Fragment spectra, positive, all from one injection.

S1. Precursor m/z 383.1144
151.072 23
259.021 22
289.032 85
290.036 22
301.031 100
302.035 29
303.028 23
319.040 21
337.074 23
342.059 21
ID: Unassigned. Elutes at 1.6 min.

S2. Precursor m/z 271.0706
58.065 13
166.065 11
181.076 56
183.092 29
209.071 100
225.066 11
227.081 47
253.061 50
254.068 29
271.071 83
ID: C14H11N2O4+; most likely C14H10N2O4 as [M+H]+. No structure assigned. Elutes at 1.7 min.
Ranked candidates for C14H10N2O4 [M+H]+: 5,10-dihydrophenazine-2,7-dicarboxylic acid, O=C(O)c1ccc2c(c1)Nc1ccc(C(=O)O)cc1N2 (0.18) | 5,5a-dihydrophenazine-1,6-dicarboxylic acid, O=C(O)C1=CC=CC2=Nc3c(cccc3C(=O)O)NC12 (0.12) | 10H-phenazine-1,5-dicarboxylic acid, O=C(O)c1cccc2c1Nc1ccccc1N2C(=O)O (0.06) | 1,10-phenanthroline-1,10-dicarboxylic acid, O=C(O)N1C=CC=c2ccc3c(c21)N(C(=O)O)C=CC=3 (0.03) | not listed (0.61)
Fragment ions: 271.071 C14H11N2O4+ (precursor) | 254.068 C14H10N2O3+• | 253.061 C14H9N2O3+ (loss of H2O) | 227.081 C13H11N2O2+ (loss of CO2) | 225.066 C13H9N2O2+ (loss of CH2O2) | 209.071 C13H9N2O+ (loss of CH2O3) | 183.092 C12H11N2+ (loss of C2O4) | 181.076 C12H9N2+ (loss of C2H2O4) | 166.065 C12H8N+

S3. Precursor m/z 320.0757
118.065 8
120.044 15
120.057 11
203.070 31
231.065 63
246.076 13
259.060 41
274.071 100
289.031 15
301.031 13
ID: C15H14NO7+; most likely C15H13NO7 as [M+H]+. No structure assigned. Elutes at 1.8 min.
Fragment ions: 274.071 C14H12NO5+ (loss of CH2O2) | 259.060 C14H11O5+ (loss of CH3NO2) | 246.076 C13H12NO4+ (loss of C2H2O3) | 231.065 C13H11O4+ (loss of C2H3NO3) | 203.070 C12H11O3+ | 120.057 C8H8O+• | 120.044 C7H6NO+ | 118.065 C8H8N+

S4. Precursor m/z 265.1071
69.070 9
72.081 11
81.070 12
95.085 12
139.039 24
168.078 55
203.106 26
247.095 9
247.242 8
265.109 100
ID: No confident match or formula. Elutes at 2.2 min.

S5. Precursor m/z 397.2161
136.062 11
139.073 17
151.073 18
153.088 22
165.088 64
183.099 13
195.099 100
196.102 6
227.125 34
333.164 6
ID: No annotation. Elutes at 2.5 min.

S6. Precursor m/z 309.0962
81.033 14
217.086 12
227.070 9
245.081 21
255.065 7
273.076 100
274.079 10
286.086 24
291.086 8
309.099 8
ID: Composition C15H17O7+; not identified further. Elutes at 2.6 min.
Fragment ions: 309.099 C15H17O7+ (precursor) | 291.086 C15H15O6+ (loss of H2O) | 273.076 C15H13O5+ (loss of 2 H2O) | 255.065 C15H11O4+ (loss of 3 H2O) | 245.081 C14H13O4+ (loss of CH2O2 + H2O) | 227.070 C14H11O3+ (loss of CH6O4) | 217.086 C13H13O3+ (loss of C2H4O4) | 81.033 C5H5O+

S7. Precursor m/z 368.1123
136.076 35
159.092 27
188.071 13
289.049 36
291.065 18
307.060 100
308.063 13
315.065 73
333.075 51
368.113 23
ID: C20H18NO6+; most likely C20H17NO6 as [M+H]+. No structure assigned. Elutes at 2.7 min.
Ranked candidates for C20H17NO6 [M+H]+: CC(O)C1(N)CC(=O)c2c(O)c3c(c(O)c2C1)C(=O)c1ccccc1C3=O (in silico) (0.09) | CC(=O)C1Cc2c(O)c3c(c(O)c2C(N)(O)C1)C(=O)c1ccccc1C3=O (0.05) | NCC(=O)C1Cc2c(O)c3c(c(O)c2C(O)C1)C(=O)c1ccccc1C3=O (0.05) | not listed (0.81)
Fragment ions: 368.113 C20H18NO6+ (precursor) | 333.075 C20H13O5+ (loss of H2O + NH3) | 315.065 C20H11O4+ (loss of 2 H2O + NH3) | 307.060 C18H11O5+ (loss of C2H7NO) | 291.065 C18H11O4+ (loss of C2H7NO2) | 188.071 C11H10NO2+ | 136.076 C8H10NO+

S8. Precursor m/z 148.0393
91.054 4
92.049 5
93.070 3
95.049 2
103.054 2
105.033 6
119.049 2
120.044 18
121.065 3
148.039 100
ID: Composition C8H6NO2+; not identified further. Elutes at 2.7 min.
Ranked candidates for C8H5NO2 [M+H]+: Isatin, O=C1C(O)=Nc2ccccc21 (0.11) | Phthalimide, O=C1N=C(O)c2ccccc21 (0.09) | not listed (0.80)
Fragment ions: 148.039 C8H6NO2+ (precursor) | 120.044 C7H6NO+ (loss of CO) | 105.033 C7H5O+ (loss of HNCO) | 92.049 C6H6N+ (loss of C2O2)

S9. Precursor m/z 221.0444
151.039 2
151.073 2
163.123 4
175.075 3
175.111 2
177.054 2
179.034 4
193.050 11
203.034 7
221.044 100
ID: Composition C11H9O5+; not identified further. Elutes at 2.7 min.
Fragment ions: 221.044 C11H9O5+ (precursor) | 203.034 C11H7O4+ (loss of H2O) | 193.050 C10H9O4+ (loss of CO) | 179.034 C9H7O4+ (loss of C2H2O) | 177.054 C10H9O3+ (loss of CO2) | 151.039 C8H7O3+ (loss of C3H2O2)

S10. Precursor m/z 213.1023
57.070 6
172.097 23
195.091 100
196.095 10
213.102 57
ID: Composition C13H13N2O+; not identified further. Elutes at 2.9 min.
Fragment ions: 213.102 C13H13N2O+ (precursor) | 195.091 C13H11N2+ (loss of H2O)

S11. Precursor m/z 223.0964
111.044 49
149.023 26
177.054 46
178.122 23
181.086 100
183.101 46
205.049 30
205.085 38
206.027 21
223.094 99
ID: Unknown. Elutes at 2.9 min.

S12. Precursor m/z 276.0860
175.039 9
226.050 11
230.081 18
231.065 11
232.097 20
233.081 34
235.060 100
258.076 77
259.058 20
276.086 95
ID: Composition C14H14NO5+; not identified further. Elutes at 3.2 min.
Fragment ions: 276.086 C14H14NO5+ (precursor) | 258.076 C14H12NO4+ (loss of H2O) | 235.060 C12H11O5+ (loss of C2H3N) | 233.081 C13H13O4+ (loss of HNCO) | 232.097 C13H14NO3+ (loss of CO2) | 231.065 C13H11O4+ (loss of CH3NO) | 230.081 C13H12NO3+ (loss of CH2O2) | 226.050 C13H8NO3+ (loss of CH6O2) | 175.039 C10H7O3+

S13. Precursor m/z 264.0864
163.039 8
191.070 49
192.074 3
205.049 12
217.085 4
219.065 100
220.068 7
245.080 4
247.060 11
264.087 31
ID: Best ion formula, uncertain: C13H14NO5+. Elutes at 3.2 min.
Fragment ions: 264.087 C13H14NO5+ (precursor) | 247.060 C13H11O5+ (loss of NH3) | 219.065 C12H11O4+ (loss of CH3NO) | 205.049 C11H9O4+ (loss of C2H5NO) | 191.070 C11H11O3+ (loss of C2H3NO2) | 163.039 C9H7O3+

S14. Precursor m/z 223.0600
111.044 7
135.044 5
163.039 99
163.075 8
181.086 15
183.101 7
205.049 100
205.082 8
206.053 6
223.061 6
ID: C11H11O5+; most likely C11H10O5 as [M+H]+. No structure assigned. Elutes at 3.3 min.
Ranked candidates for C11H10O5 [M+H]+: 2-(5-methoxy-3-oxo-1H-2-benzofuran-1-yl)acetic acid, COc1ccc2c(c1)C(=O)OC2CC(=O)O (0.15) | 2-hydroxy-5-(3-oxobutanoyl)benzoic acid, CC(=O)CC(=O)c1ccc(O)c(C(=O)O)c1 (0.07) | not listed (0.78)
Fragment ions: 223.061 C11H11O5+ (precursor) | 205.049 C11H9O4+ (loss of H2O) | 163.039 C9H7O3+ (loss of C2H4O2) | 135.044 C8H7O2+ (loss of C3H4O3) | 111.044 C6H7O2+

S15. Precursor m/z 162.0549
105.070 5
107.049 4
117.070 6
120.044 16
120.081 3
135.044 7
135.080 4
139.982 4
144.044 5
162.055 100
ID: Composition C9H8NO2+; not identified further. Elutes at 3.3 min.
Fragment ions: 162.055 C9H8NO2+ (precursor) | 144.044 C9H6NO+ (loss of H2O) | 135.044 C8H7O2+ (loss of HCN) | 120.044 C7H6NO+ (loss of C2H2O) | 107.049 C7H7O+ (loss of C2HNO)

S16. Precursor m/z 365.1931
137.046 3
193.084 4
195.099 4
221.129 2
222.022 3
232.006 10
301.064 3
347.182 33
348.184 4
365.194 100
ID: C18H30NaO6+; most likely C18H30O6 as [M+Na]+. No structure assigned. Elutes at 3.3 min.
Fragment ions: 365.194 C18H30NaO6+ (precursor) | 347.182 C18H28NaO5+ (loss of H2O) | 195.099 C9H16NaO3+ | 193.084 C9H14NaO3+

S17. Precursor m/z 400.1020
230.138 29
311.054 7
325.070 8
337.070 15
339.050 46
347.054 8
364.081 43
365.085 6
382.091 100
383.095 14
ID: C20H18NO8+; most likely C20H17NO8 as [M+H]+. No structure assigned. Elutes at 3.3 min.
Fragment ions: 382.091 C20H16NO7+ (loss of H2O) | 364.081 C20H14NO6+ (loss of 2 H2O) | 347.054 C20H11O6+ (loss of 2 H2O + NH3) | 339.050 C18H11O7+ (loss of C2H7NO) | 337.070 C19H13O6+ (loss of CH5NO2) | 325.070 C18H13O6+ (loss of C2H5NO2) | 311.054 C17H11O6+ (loss of C3H7NO2)

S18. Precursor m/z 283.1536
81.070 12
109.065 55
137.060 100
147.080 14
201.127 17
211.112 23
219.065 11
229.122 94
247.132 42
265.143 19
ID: Composition C15H23O5+; not identified further. Elutes at 3.4 min.
Fragment ions: 265.143 C15H21O4+ (loss of H2O) | 247.132 C15H19O3+ (loss of 2 H2O) | 229.122 C15H17O2+ (loss of 3 H2O) | 211.112 C15H15O+ (loss of H8O4) | 201.127 C14H17O+ (loss of CH6O4) | 147.080 C10H11O+ | 137.060 C8H9O2+ | 109.065 C7H9O+ | 81.070 C6H9+

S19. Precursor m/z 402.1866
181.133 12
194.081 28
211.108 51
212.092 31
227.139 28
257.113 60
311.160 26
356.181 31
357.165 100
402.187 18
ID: C17H28N3O8+; most likely C17H27N3O8 as [M+H]+. No structure assigned. Elutes at 3.4 min.
Fragment ions: 402.187 C17H28N3O8+ (precursor) | 357.165 C16H25N2O7+ (loss of CH3NO) | 356.181 C16H26N3O6+ (loss of CH2O2) | 311.160 C15H23N2O5+ (loss of C2H5NO3) | 257.113 C11H17N2O5+ | 227.139 C11H19N2O3+ | 212.092 C10H14NO4+ | 211.108 C10H15N2O3+ | 194.081 C10H12NO3+ | 181.133 C10H17N2O+

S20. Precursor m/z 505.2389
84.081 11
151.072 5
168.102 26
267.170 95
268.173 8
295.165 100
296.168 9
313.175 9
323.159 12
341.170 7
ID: Formula C22H36N2O11 ([M+H]+), rings plus double bonds: 6. No structure assigned. Elutes at 3.5 min.
Fragment ions: 341.170 C16H25N2O6+ | 323.159 C16H23N2O5+ | 313.175 C15H25N2O5+ | 295.165 C15H23N2O4+ | 267.170 C14H23N2O3+ | 168.102 C9H14NO2+ | 84.081 C5H10N+

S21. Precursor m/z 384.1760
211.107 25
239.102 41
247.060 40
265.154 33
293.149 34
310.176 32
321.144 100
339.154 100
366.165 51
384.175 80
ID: C17H26N3O7+; most likely C17H25N3O7 as [M+H]+. No structure assigned. Likely class: Carboxylic acids and derivatives. Elutes at 3.5 min.
Fragment ions: 384.175 C17H26N3O7+ (precursor) | 366.165 C17H24N3O6+ (loss of H2O) | 339.154 C16H23N2O6+ (loss of CH3NO) | 321.144 C16H21N2O5+ (loss of CH5NO2) | 310.176 C15H24N3O4+ (loss of C2H2O3) | 293.149 C15H21N2O4+ (loss of C2H5NO3) | 265.154 C14H21N2O3+ | 239.102 C11H15N2O4+ | 211.107 C10H15N2O3+

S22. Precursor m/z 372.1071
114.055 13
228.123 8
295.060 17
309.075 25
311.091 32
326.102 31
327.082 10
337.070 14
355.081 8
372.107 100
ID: Composition C19H18NO7+; not identified further. Elutes at 3.5 min.
Fragment ions: 372.107 C19H18NO7+ (precursor) | 355.081 C19H15O7+ (loss of NH3) | 337.070 C19H13O6+ (loss of H2O + NH3) | 326.102 C18H16NO5+ (loss of CH2O2) | 311.091 C18H15O5+ (loss of CH3NO2) | 309.075 C18H13O5+ (loss of CH5NO2) | 295.060 C17H11O5+ (loss of C2H7NO2) | 114.055 C5H8NO2+

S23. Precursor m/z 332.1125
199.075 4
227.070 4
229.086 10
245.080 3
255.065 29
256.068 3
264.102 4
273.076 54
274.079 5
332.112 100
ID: Best ion formula, uncertain: C17H18NO6+. Elutes at 3.6 min.
Fragment ions: 332.112 C17H18NO6+ (precursor) | 273.076 C15H13O5+ (loss of C2H5NO) | 255.065 C15H11O4+ (loss of C2H7NO2) | 245.080 C14H13O4+ (loss of C3H5NO2) | 229.086 C14H13O3+ | 227.070 C14H11O3+ | 199.075 C13H11O2+

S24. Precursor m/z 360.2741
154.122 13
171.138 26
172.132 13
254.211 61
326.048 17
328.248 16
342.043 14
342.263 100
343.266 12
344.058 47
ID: C19H38NO5+; most likely C19H37NO5 as [M+H]+. No structure assigned. Elutes at 3.6 min.
Fragment ions: 342.263 C19H36NO4+ (loss of H2O) | 328.248 C18H34NO4+ (loss of CH4O) | 254.211 C15H28NO2+ | 172.132 C9H18NO2+ | 171.138 C10H19O2+ | 154.122 C9H16NO+

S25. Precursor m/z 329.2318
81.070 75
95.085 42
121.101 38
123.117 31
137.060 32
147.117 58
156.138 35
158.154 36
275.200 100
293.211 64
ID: Composition C18H33O5+; not identified further. Elutes at 3.7 min.
Fragment ions: 293.211 C18H29O3+ (loss of 2 H2O) | 275.200 C18H27O2+ (loss of 3 H2O) | 147.117 C11H15+ | 137.060 C8H9O2+ | 123.117 C9H15+ | 95.085 C7H11+ | 81.070 C6H9+

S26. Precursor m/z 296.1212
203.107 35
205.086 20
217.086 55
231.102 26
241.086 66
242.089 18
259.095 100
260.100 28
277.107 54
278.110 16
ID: No confident match or formula. Elutes at 3.8 min.

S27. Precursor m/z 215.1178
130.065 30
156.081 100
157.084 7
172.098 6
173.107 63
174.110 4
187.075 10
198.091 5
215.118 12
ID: C13H15N2O+; most likely C13H14N2O as [M+H]+. No structure assigned. Elutes at 3.9 min.
Fragment ions: 215.118 C13H15N2O+ (precursor) | 198.091 C13H12NO+ (loss of NH3) | 173.107 C11H13N2+ (loss of C2H2O) | 156.081 C11H10N+ (loss of C2H5NO) | 130.065 C9H8N+ (loss of C4H7NO)

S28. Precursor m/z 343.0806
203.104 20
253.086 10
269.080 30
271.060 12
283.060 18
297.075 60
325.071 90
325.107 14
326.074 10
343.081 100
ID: Composition C18H15O7+; not identified further. Elutes at 3.9 min.
Fragment ions: 343.081 C18H15O7+ (precursor) | 325.071 C18H13O6+ (loss of H2O) | 297.075 C17H13O5+ (loss of CH2O2) | 283.060 C16H11O5+ (loss of C2H4O2) | 271.060 C15H11O5+ (loss of C3H4O2) | 269.080 C16H13O4+ (loss of C2H2O3) | 253.086 C16H13O3+ (loss of C2H2O4)

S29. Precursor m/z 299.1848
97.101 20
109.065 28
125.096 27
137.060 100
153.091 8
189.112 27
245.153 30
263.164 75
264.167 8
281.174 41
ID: Composition C16H27O5+; not identified further. Elutes at 3.9 min.
Fragment ions: 281.174 C16H25O4+ (loss of H2O) | 263.164 C16H23O3+ (loss of 2 H2O) | 245.153 C16H21O2+ (loss of 3 H2O) | 189.112 C9H17O4+ | 153.091 C9H13O2+ | 137.060 C8H9O2+ | 125.096 C8H13O+ | 109.065 C7H9O+ | 97.101 C7H13+

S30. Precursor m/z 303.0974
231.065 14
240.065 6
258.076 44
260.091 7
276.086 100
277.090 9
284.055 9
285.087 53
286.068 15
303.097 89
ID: Best ion formula, uncertain: C15H15N2O5+. Elutes at 3.9 min.
Fragment ions: 303.097 C15H15N2O5+ (precursor) | 285.087 C15H13N2O4+ (loss of H2O) | 276.086 C14H14NO5+ (loss of HCN) | 260.091 C14H14NO4+ (loss of HNCO) | 258.076 C14H12NO4+ (loss of CH3NO) | 240.065 C14H10NO3+ (loss of CH5NO2) | 231.065 C13H11O4+ (loss of C2H4N2O)

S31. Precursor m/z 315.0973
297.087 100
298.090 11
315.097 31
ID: Best ion formula, uncertain: C16H15N2O5+. Elutes at 3.9 min.
Fragment ions: 315.097 C16H15N2O5+ (precursor) | 297.087 C16H13N2O4+ (loss of H2O)

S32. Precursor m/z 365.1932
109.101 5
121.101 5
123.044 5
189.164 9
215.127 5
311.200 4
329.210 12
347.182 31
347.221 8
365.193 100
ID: C18H30NaO6+; most likely C18H30O6 as [M+Na]+. No structure assigned. Elutes at 4.0 min.
Fragment ions: 365.193 C18H30NaO6+ (precursor) | 347.182 C18H28NaO5+ (loss of H2O) | 215.127 C11H19O4+ | 189.164 C14H21+ | 123.044 C7H7O2+ | 109.101 C8H13+

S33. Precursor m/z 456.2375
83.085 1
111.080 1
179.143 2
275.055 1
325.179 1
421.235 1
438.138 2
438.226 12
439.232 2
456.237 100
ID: Best ion formula, uncertain: C26H34NO6+. Elutes at 4.0 min.
Fragment ions: 456.237 C26H34NO6+ (precursor) | 438.226 C26H32NO5+ (loss of H2O) | 325.179 C21H25O3+ | 275.055 C14H11O6+ | 179.143 C12H19O+ | 111.080 C7H11O+ | 83.085 C6H11+

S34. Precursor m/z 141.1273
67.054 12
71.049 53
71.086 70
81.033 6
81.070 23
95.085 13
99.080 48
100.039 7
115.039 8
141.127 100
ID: Composition C9H17O+; not identified further. Possibly formed in the source. Elutes at 4.0 min.
Fragment ions: 141.127 C9H17O+ (precursor) | 99.080 C6H11O+ (loss of C3H6) | 95.085 C7H11+ (loss of C2H6O) | 81.070 C6H9+ (loss of C3H8O) | 71.086 C5H11+ (loss of C4H6O) | 71.049 C4H7O+ (loss of C5H10) | 67.054 C5H7+ (loss of C4H10O)

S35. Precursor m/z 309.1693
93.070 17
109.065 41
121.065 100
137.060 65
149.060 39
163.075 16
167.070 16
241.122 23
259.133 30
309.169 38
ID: Composition C17H25O5+; not identified further. Elutes at 4.1 min.
Fragment ions: 309.169 C17H25O5+ (precursor) | 259.133 C16H19O3+ (loss of CH6O2) | 241.122 C16H17O2+ (loss of CH8O3) | 167.070 C9H11O3+ | 163.075 C10H11O2+ | 149.060 C9H9O2+ | 137.060 C8H9O2+ | 121.065 C8H9O+ | 109.065 C7H9O+ | 93.070 C7H9+

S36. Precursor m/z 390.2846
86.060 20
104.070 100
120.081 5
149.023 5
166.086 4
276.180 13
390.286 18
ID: Best ion formula, uncertain: C20H40NO6+. Another ion of the same compound would help confirm this. Elutes at 4.1 min.
Fragment ions: 390.286 C20H40NO6+ (precursor) | 276.180 C13H26NO5+ | 166.086 C9H12NO2+ | 149.023 C8H5O3+ | 120.081 C8H10N+ | 104.070 C4H10NO2+ | 86.060 C4H8NO+

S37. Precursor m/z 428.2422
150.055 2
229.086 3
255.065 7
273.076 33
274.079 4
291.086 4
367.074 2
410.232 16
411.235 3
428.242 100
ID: Composition C25H34NO5+; not identified further. Elutes at 4.2 min.
Fragment ions: 428.242 C25H34NO5+ (precursor) | 410.232 C25H32NO4+ (loss of H2O) | 273.076 C15H13O5+ | 255.065 C15H11O4+ | 229.086 C14H13O3+ | 150.055 C8H8NO2+

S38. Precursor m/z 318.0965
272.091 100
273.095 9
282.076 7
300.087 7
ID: C16H16NO6+; most likely C16H15NO6 as [M+H]+. No structure assigned. Elutes at 4.2 min.
Fragment ions: 300.087 C16H14NO5+ (loss of H2O) | 282.076 C16H12NO4+ (loss of 2 H2O) | 272.091 C15H14NO4+ (loss of CH2O2)

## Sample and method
Species: Alternaria
Mass spectrometer: Q Exactive
Method: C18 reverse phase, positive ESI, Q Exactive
Extract: ethyl acetate
Time: 3 weeks
Material: fungal culture extract
Data set: Chemical and Genetic Fungal Diversity
